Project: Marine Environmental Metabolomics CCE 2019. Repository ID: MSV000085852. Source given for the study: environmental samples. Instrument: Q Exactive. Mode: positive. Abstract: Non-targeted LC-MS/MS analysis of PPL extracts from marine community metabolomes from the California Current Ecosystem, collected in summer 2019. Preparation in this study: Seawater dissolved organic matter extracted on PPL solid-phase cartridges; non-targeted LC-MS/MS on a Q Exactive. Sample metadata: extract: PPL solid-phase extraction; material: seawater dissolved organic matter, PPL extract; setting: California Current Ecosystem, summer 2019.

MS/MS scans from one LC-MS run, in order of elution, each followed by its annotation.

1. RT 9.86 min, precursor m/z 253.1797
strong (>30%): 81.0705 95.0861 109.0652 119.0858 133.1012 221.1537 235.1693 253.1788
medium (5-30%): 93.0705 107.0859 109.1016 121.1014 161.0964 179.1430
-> Unknown.

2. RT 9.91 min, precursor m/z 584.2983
strong (>30%): 101.0602 [C5H9O2+] 102.0554 [C4H8NO2+] 385.2739 [C25H37O3+ (C4H10NO6P lost)]
medium (5-30%): 79.0549 [C6H7+] 81.0705 [C6H9+] 83.0498 [C5H7O+] 91.0548 [C7H7+] 93.0704 [C7H9+] 95.0861 [C7H11+] 105.0703 [C8H9+] 107.0859 [C8H11+] 119.0858 [C9H11+] 131.0857 [C10H11+] 133.1013
-> Best ion formula, uncertain: C29H47NO9P+.

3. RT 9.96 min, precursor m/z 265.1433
strong (>30%): 95.0860 [C7H11+ (C8H10O4 lost)] 107.0860 [C8H11+ (C7H10O4 lost)] 121.1015 135.0806 [C9H11O+ (C6H10O3 lost)] 145.1013 [C11H13+ (C4H8O4 lost)] 191.1068 [C12H15O2+ (C3H6O2 lost)] 191.1431 [C13H19O+ (C2H2O3 lost)] 205.1225 233.1537
medium (5-30%): 81.0705 [C6H9+ (C9H12O4 lost)] 93.0704 [C7H9+ (C8H12O4 lost)] 187.1481 [C14H19+ (CH2O4 lost)] 215.1432 233.1183
-> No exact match. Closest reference: 3a-hydroxy-3,5a,9-trimethyl-2H,3H,3aH,4H,5H,5aH,6H,7H,8H,9bH-naphtho[1,2-b]furan-2-one, CC1=C2C3OC(=O)C(C)C3(O)CCC2(C)CCC1 ([M+H]+ 251.1642), shifted by +13.9793 (+O -H2). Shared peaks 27, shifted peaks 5. That gives C15H20O4 ([M+H]+). The link is tentative.

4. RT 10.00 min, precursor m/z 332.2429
strong (>30%): 187.1479 [C14H19+ (C3H15NO5 lost)] 205.1585 [C14H21O+ (C3H13NO4 lost)] 237.1846
medium (5-30%): 81.0704 [C6H9+] 95.0859 [C7H11+] 109.1013 [C8H13+] 121.1012 131.0855 [C10H11+] 145.1010 [C11H13+ (C6H21NO5 lost)] 163.1479 [C12H19+ (C5H15NO5 lost)] 189.1635 [C14H21+ (C3H13NO5 lost)] 207.1740 [C14H23O+ (C3H11NO4 lost)] 233.1533 251.1638
-> C17H34NO5+; most likely C17H30O5 as [M+NH4]+. No structure assigned.

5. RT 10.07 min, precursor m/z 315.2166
strong (>30%): 81.0705 [C6H9+] 93.0705 [C7H9+] 95.0861 [C7H11+] 105.0704 [C8H9+] 107.0860 [C8H11+] 109.1016 [C8H13+] 119.0858 [C9H11+ (C8H20O5 lost)] 121.1014 131.0856 [C10H11+ (C7H20O5 lost)] 145.1012 [C11H13+ (C6H18O5 lost)] 187.1481 [C14H19+ (C3H12O5 lost)] 205.1588 [C14H21O+ (C3H10O4 lost)] 255.1377 297.1838
-> C17H31O5+; most likely C17H30O5 as [M+H]+. No structure assigned.

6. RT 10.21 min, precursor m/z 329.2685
strong (>30%): 81.0705 [C6H9+] 83.0861 [C6H11+] 93.0704 [C7H9+] 95.0860 [C7H11+] 107.0860 [C8H11+] 109.1016 [C8H13+] 121.1014 123.1171 [C9H15+] 135.1169 [C10H15+ (C9H22O4 lost)] 149.1325 [C11H17+ (C8H20O4 lost)] 219.2109 [C16H27+ (C3H10O4 lost)] 237.2213 [C16H29O+ (C3H8O3 lost)] 279.2319 [C18H31O2+ (CH6O2 lost)] 311.2584 [C19H35O3+ (H2O lost)]
-> Composition C19H37O4+; not identified further.

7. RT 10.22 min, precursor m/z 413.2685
strong (>30%): 95.0497 [C6H7O+] 123.0807 [C8H11O+] 145.1013 [C11H13+] 151.0754 [C9H11O2+] 173.0962 [C12H13O+] 205.1223 [C13H17O2+] 207.1379 [C13H19O2+] 209.1534 [C13H21O2+] 381.2437 [C25H33O3+ (CH4O lost)] 413.2737 [C26H37O4+ (precursor)]
medium (5-30%): 109.0651 [C7H9O+] 119.0859 [C9H11+] 179.1068 [C11H15O2+] 189.1275 [C13H17O+]
-> Composition C26H37O4+; not identified further.

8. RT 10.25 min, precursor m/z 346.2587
strong (>30%): 81.0704 [C6H9+] 95.0859 [C7H11+] 135.1168 [C10H15+] 201.1637 [C15H21+ (C3H15NO5 lost)] 219.1742 [C15H23O+ (C3H13NO4 lost)] 251.2003 [C16H27O2+ (C2H9NO3 lost)]
medium (5-30%): 109.1014 [C8H13+] 119.0857 [C9H11+] 121.1013 123.1169 [C9H15+] 137.0961 [C9H13O+] 145.1011 [C11H13+] 203.1793 [C15H23+ (C3H13NO5 lost)] 221.1898 [C15H25O+ (C3H11NO4 lost)]
-> C18H36NO5+; most likely C18H32O5 as [M+NH4]+. No structure assigned.

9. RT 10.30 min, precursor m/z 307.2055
strong (>30%): 81.0705 [C6H9+] 93.0704 [C7H9+] 95.0497 [C6H7O+] 105.0703 [C8H9+] 109.1015 [C8H13+ (C14H14O lost)] 119.0858 [C9H11+ (C13H16O lost)] 121.1014 133.1013 143.0856 [C11H11+ (C11H16O lost)] 145.1013 [C11H13+ (C11H14O lost)] 157.1014 [C12H13+ (C10H14O lost)] 159.1169 [C12H15+ (C10H12O lost)] 183.1169 [C14H15+ (C8H12O lost)] 307.2055 [C22H27O+ (precursor)]
-> Best ion formula, uncertain: C22H27O+.

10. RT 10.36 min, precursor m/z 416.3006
strong (>30%): 135.1169 [C10H15+] 289.2162 [C19H29O2+ (C3H13NO4 lost)] 317.2111 [C20H29O3+ (C2H13NO3 lost)] 335.2216 349.2380 [C21H33O4+ (CH9NO2 lost)]
medium (5-30%): 81.0705 [C6H9+] 93.0704 [C7H9+] 95.0860 [C7H11+] 107.0859 [C8H11+] 109.1015 [C8H13+] 121.1015 149.1325 [C11H17+] 271.2052 299.2005 [C20H27O2+ (C2H15NO4 lost)]
-> C22H42NO6+; most likely C22H38O6 as [M+NH4]+. No structure assigned.

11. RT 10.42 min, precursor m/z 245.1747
strong (>30%): 149.1326 [C11H17+ (C2H8O4 lost)] 167.1431 [C11H19O+ (C2H6O3 lost)] 245.1746 [C13H25O4+ (precursor)]
medium (5-30%): 81.0705 [C6H9+ (C7H16O4 lost)] 83.0861 [C6H11+ (C7H14O4 lost)] 93.0704 [C7H9+ (C6H16O4 lost)] 95.0861 [C7H11+ (C6H14O4 lost)] 97.0653 [C6H9O+ (C7H16O3 lost)] 107.0859 [C8H11+ (C5H14O4 lost)] 111.0808 [C7H11O+ (C6H14O3 lost)] 121.1014 135.1169 [C10H15+ (C3H10O4 lost)] 159.1169 [C12H15+ (CH10O4 lost)] 177.1274 [C12H17O+ (CH8O3 lost)]
-> Composition C13H25O4+; not identified further.

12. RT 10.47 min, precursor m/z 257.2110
strong (>30%): 81.0705 [C6H9+ (C9H20O3 lost)] 83.0861 [C6H11+ (C9H18O3 lost)] 95.0860 [C7H11+ (C8H18O3 lost)] 97.1017 [C7H13+ (C8H16O3 lost)] 109.1016 [C8H13+ (C7H16O3 lost)] 123.1171 [C9H15+ (C6H14O3 lost)] 189.1638 [C14H21+ (CH8O3 lost)] 243.1955 [C14H27O3+ (CH2 lost)]
medium (5-30%): 107.0859 [C8H11+ (C7H18O3 lost)] 133.1013 147.1169 179.1795 [C13H23+ (C2H6O3 lost)] 207.1744 [C14H23O+ (CH6O2 lost)] 225.1848 [C14H25O2+ (CH4O lost)]
-> Composition C15H29O3+; not identified further.

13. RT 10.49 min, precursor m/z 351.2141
strong (>30%): 351.2157 [C18H32NaO5+ (precursor)]
medium (5-30%): 93.0704 [C7H9+] 95.0861 [C7H11+] 107.0859 [C8H11+] 109.1016 [C8H13+] 119.0858 [C9H11+] 121.1014 133.1013 157.1013 [C12H13+ (C6H19NaO5 lost)] 171.1169 [C13H15+ (C5H17NaO5 lost)] 197.1326 [C15H17+ (C3H15NaO5 lost)] 199.1120 213.1635 [C16H21+ (C2H11NaO5 lost)] 255.1745 [C18H23O+ (H9NaO4 lost)]
-> Composition C18H32NaO5+; not identified further. This ion alone may not settle the call.

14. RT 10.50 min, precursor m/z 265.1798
strong (>30%): 81.0705 [C6H9+ (C10H16O3 lost)] 95.0861 [C7H11+ (C9H14O3 lost)] 109.1016 [C8H13+ (C8H12O3 lost)] 121.1015 133.1013 135.1170 [C10H15+ (C6H10O3 lost)]
medium (5-30%): 93.0704 [C7H9+ (C9H16O3 lost)] 107.0859 [C8H11+ (C8H14O3 lost)] 119.0857 [C9H11+ (C7H14O3 lost)] 123.1173 [C9H15+ (C7H10O3 lost)] 149.1326 [C11H17+ (C5H8O3 lost)] 159.1168 [C12H15+ (C4H10O3 lost)] 215.1793 265.1812 [C16H25O3+ (precursor)]
-> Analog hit: b-Caryophyllene oxide | C=C1CCC2OC2(C)CCC2C1CC2(C)C | [M+H]+ | delta +43.9898 | +CO2. 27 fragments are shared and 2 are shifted. Likely C16H24O3, observed as [M+H]+. The link is tentative.

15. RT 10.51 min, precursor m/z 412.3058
strong (>30%): 99.0445 [C5H7O2+] 101.0602 [C5H9O2+] 131.0705 [C6H11O3+] 139.0754 [C8H11O2+]
medium (5-30%): 81.0705 [C6H9+] 91.0548 [C7H7+] 93.0704 [C7H9+] 105.0703 [C8H9+] 117.0702 [C9H9+] 119.0858 [C9H11+] 129.0701 [C10H9+] 131.0854 [C10H11+] 145.1013 [C11H13+] 187.1483 [C14H19+]
-> Composition C23H42NO5+; not identified further.

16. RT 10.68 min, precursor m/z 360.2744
strong (>30%): 279.1956 [C17H27O3+ (C2H11NO2 lost)] 297.2062 [C17H29O4+ (C2H9NO lost)]
medium (5-30%): 81.0705 [C6H9+] 95.0860 [C7H11+] 109.1016 [C8H13+] 111.0444 [C6H7O2+] 119.0858 [C9H11+] 121.1015 223.2057 [C15H27O+ (C4H11NO4 lost)] 251.2006 [C16H27O2+ (C3H11NO3 lost)] 261.1850 [C17H25O2+ (C2H13NO3 lost)] 311.2220 [C18H31O4+ (CH7NO lost)]
weak (<5%): 107.0860 [C8H11+] 233.1901 [C16H25O+ (C3H13NO4 lost)]
-> C19H38NO5+; most likely C19H34O5 as [M+NH4]+. No structure assigned.

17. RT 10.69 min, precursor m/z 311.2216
strong (>30%): 79.0548 [C6H7+] 81.0705 [C6H9+] 83.0862 [C6H11+] 93.0705 [C7H9+] 95.0861 [C7H11+] 105.0703 [C8H9+] 107.0860 [C8H11+] 109.1014 [C8H13+] 121.1014 135.1169 [C10H15+ (C8H16O4 lost)] 209.1176 [C12H17O3+ (C6H14O lost)] 270.3153 279.1964 [C17H27O3+ (CH4O lost)] 293.2472
-> Composition C18H31O4+; not identified further.
Ranked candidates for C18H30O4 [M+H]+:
Sterebin A, CC(=O)C=CC1C(C)(O)C(O)C(O)C2C(C)(C)CCCC21C, p=0.43
none of these, p=0.57

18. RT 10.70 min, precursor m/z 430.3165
strong (>30%): 321.2424 [C20H33O3+ (C3H11NO3 lost)] 331.2269 [C21H31O3+ (C2H13NO3 lost)] 349.2378 [C21H33O4+ (C2H11NO2 lost)]
medium (5-30%): 81.0704 [C6H9+] 93.0704 [C7H9+] 95.0860 [C7H11+] 105.0705 [C8H9+] 107.0859 [C8H11+] 119.0857 [C9H11+] 121.1013 133.1015 145.1012 [C11H13+] 303.2309 363.2529
-> C23H44NO6+; most likely C23H40O6 as [M+NH4]+. No structure assigned.

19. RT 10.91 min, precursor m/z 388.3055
strong (>30%): 307.2267 [C19H31O3+ (C2H11NO2 lost)] 325.2372
medium (5-30%): 81.0705 [C6H9+] 95.0860 [C7H11+] 107.0860 [C8H11+] 109.1016 [C8H13+] 121.1013 135.1169 [C10H15+] 237.2212 [C16H29O+ (C5H13NO4 lost)] 261.2213 [C18H29O+ (C3H13NO4 lost)] 279.2318 [C18H31O2+ (C3H11NO3 lost)] 289.2161 [C19H29O2+ (C2H13NO3 lost)] 339.2535 [C20H35O4+ (CH7NO lost)]
weak (<5%): 125.0598 [C7H9O2+]
-> C21H42NO5+; most likely C21H38O5 as [M+NH4]+. No structure assigned.

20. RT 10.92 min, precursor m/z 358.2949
strong (>30%): 90.0555 [C3H8NO2+]
medium (5-30%): 81.0705 [C6H9+] 95.0861 [C7H11+] 97.1017 [C7H13+] 121.1015 135.1171 [C10H15+] 280.2635 [C18H34NO+ (C2H6O3 lost)] 291.2318 340.2849 [C20H38NO3+ (H2O lost)]
weak (<5%): 107.0858 [C8H11+] 109.1018 [C8H13+] 133.1018 233.2271 [C17H29+ (C3H11NO4 lost)] 309.2419
-> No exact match. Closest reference: 2-(3-hydroxyheptadecanamido)acetic acid, CCCCCCCCCCCCCCC(O)CC(=O)NCC(=O)O ([M+H]+ 344.2795), shifted by +14.0157 (+CH2). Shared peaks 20, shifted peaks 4. That gives C20H39NO4 ([M+H]+). Treat the relationship as a lead only.

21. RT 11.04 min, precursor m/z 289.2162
strong (>30%): 93.0704 [C7H9+ (C12H20O2 lost)] 119.0857 [C9H11+ (C10H18O2 lost)] 131.0856 [C10H11+ (C9H18O2 lost)] 133.1013 159.1166 [C12H15+ (C7H14O2 lost)] 215.1794 [C16H23+ (C3H6O2 lost)] 239.1792 [C18H23+ (CH6O2 lost)] 257.1896 289.2166 [C19H29O2+ (precursor)]
medium (5-30%): 89.0603 105.0702 [C8H9+ (C11H20O2 lost)] 147.1169 [C11H15+ (C8H14O2 lost)] 173.1326 [C13H17+ (C6H12O2 lost)] 229.1942
-> Composition C19H29O2+; not identified further.

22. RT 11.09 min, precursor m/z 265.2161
strong (>30%): 81.0706 [C6H9+ (C11H20O2 lost)] 95.0861 [C7H11+ (C10H18O2 lost)] 109.1016 [C8H13+ (C9H16O2 lost)] 123.1172 [C9H15+ (C8H14O2 lost)] 135.1171 [C10H15+ (C7H14O2 lost)] 215.1797 [C16H23+ (CH6O2 lost)] 233.1901 [C16H25O+ (CH4O lost)] 265.2164 [C17H29O2+ (precursor)]
medium (5-30%): 93.0704 [C7H9+ (C10H20O2 lost)] 107.0860 [C8H11+ (C9H18O2 lost)] 121.1015 149.1326 [C11H17+ (C6H12O2 lost)] 163.1119 [C11H15O+ (C6H14O lost)] 191.1795 [C14H23+ (C3H6O2 lost)]
-> Composition C17H29O2+; not identified further. Likely class: Fatty Acyls.

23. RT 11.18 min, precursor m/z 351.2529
strong (>30%): 263.2005 [C17H27O2+ (C4H8O2 lost)]
medium (5-30%): 135.1169 [C10H15+] 153.1274 [C10H17O+ (C11H18O3 lost)] 165.0911 [C10H13O2+ (C11H22O2 lost)] 231.1587 319.2267
weak (<5%): 107.0859 193.1223 351.2556 [C21H35O4+ (precursor)]
-> C21H35O4+; most likely C21H34O4 as [M+H]+. No structure assigned.

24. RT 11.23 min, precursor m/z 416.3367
strong (>30%): 317.2473 335.2581 353.2687 [C21H37O4+ (C2H9NO lost)]
medium (5-30%): 81.0705 [C6H9+] 95.0860 [C7H11+] 97.1017 [C7H13+] 109.1014 [C8H13+] 111.0444 [C6H7O2+] 121.1013 135.1170 [C10H15+] 279.2686 [C19H35O+ (C4H11NO4 lost)] 289.2520 307.2635 [C20H35O2+ (C3H11NO3 lost)] 367.2834
-> C23H46NO5+; most likely C23H42O5 as [M+NH4]+. No structure assigned.

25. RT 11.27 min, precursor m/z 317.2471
strong (>30%): 81.0705 [C6H9+] 121.1014 133.1012 161.1325 [C12H17+ (C9H16O2 lost)] 317.2474 [C21H33O2+ (precursor)]
medium (5-30%): 91.0547 [C7H7+] 93.0704 [C7H9+] 95.0861 [C7H11+] 119.0858 [C9H11+ (C12H22O2 lost)] 135.1170 [C10H15+ (C11H18O2 lost)] 147.1169 [C11H15+ (C10H18O2 lost)] 175.1481 [C13H19+ (C8H14O2 lost)] 267.2108 [C20H27+ (CH6O2 lost)] 285.2212 [C20H29O+ (CH4O lost)]
-> Composition C21H33O2+; not identified further.

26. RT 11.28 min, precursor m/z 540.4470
strong (>30%): 89.0603 133.0861
medium (5-30%): 83.0861 [C6H11+] 85.1018 [C6H13+] 95.0861 [C7H11+] 97.1018 [C7H13+] 105.0704 [C8H9+] 177.1122 327.2022 [C14H31O8+] 523.4193
weak (<5%): 81.0706 [C6H9+] 87.0447 [C4H7O2+] 111.1172 117.0914 [C6H13O2+]
-> C28H62NO8+; most likely C28H58O8 as [M+NH4]+. No structure assigned.
Ranked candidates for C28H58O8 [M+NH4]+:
CCCCCCCCCCCCCCOCCOCCOCCOCCOCCOCCOCCO, p=0.52
none of these, p=0.48

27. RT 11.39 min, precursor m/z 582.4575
strong (>30%): 283.2632 [C18H35O2+]
medium (5-30%): 81.0704 [C6H9+] 95.0860 [C7H11+] 109.1018 [C8H13+] 282.2797 [C18H36NO+] 550.2492
weak (<5%): 89.0604 [C4H9O2+] 93.0706 [C7H9+] 105.0704 [C8H9+] 107.0859 [C8H11+] 119.0860 [C9H11+] 133.1013 159.1170 510.2933
-> C30H64NO9+; most likely C30H60O9 as [M+NH4]+. No structure assigned.
Ranked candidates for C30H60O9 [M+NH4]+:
CCCCCCCCCCCCCCCC(=O)OCCOCCOCCOCCOCCOCCOCCO, p=0.52
none of these, p=0.48

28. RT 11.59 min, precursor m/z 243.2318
strong (>30%): 103.0759 [C5H11O2+ (C10H20 lost)] 243.2319 [C15H31O2+ (precursor)]
medium (5-30%): 81.0705 [C6H9+ (C9H22O2 lost)] 83.0859 [C6H11+ (C9H20O2 lost)] 89.0602 95.0859 [C7H11+ (C8H20O2 lost)] 97.1016 [C7H13+ (C8H18O2 lost)] 109.1016 [C8H13+ (C7H18O2 lost)] 117.0913 [C6H13O2+ (C9H18 lost)] 131.1072 [C7H15O2+ (C8H16 lost)] 161.0821 179.0927 202.1086 220.1194
-> C15H31O2+; most likely C15H30O2 as [M+H]+. No structure assigned.
Ranked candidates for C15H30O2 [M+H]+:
Methyl tetradecanoate, CCCCCCCCCCCCCC(=O)OC, p=0.13
none of these, p=0.87

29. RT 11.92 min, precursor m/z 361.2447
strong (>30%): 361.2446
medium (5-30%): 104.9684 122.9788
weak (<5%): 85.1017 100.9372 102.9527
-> Not annotated.

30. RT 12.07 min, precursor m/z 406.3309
strong (>30%): 374.3054 [C24H40NO2+ (CH4O lost)] 406.3315 [C25H44NO3+ (precursor)]
medium (5-30%): 81.0706 [C6H9+] 83.0859 [C6H11+] 95.0860 [C7H11+] 96.0450 [C5H6NO+] 97.1016 [C7H13+] 109.1017 [C8H13+] 111.1174 [C8H15+] 124.0397 [C6H6NO2+] 156.0654 [C7H10NO3+] 329.0178 356.2950 [C24H38NO+ (CH6O2 lost)] 360.3226
-> Composition C25H44NO3+; not identified further.

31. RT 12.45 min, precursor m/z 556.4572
strong (>30%): 76.0400 [C2H6NO2+] 298.2378 [C17H32NO3+]
medium (5-30%): 81.0705 [C6H9+] 83.0862 [C6H11+] 95.0861 [C7H11+] 97.1018 [C7H13+] 109.1017 [C8H13+] 121.1015 123.1170 [C9H15+] 135.1171 [C10H15+] 149.1326 [C11H17+] 205.1955 [C15H25+] 223.2063 [C15H27O+] 316.2482 [C17H34NO4+]
-> C32H62NO6+; most likely C32H61NO6 as [M+H]+. No structure assigned.
Ranked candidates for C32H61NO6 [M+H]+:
CC(C)CCCCCCCCCC(O)CC(=O)OC(CCCCCCCCCC(C)C)CC(=O)NCC(=O)O (in silico), p=0.14
none of these, p=0.86
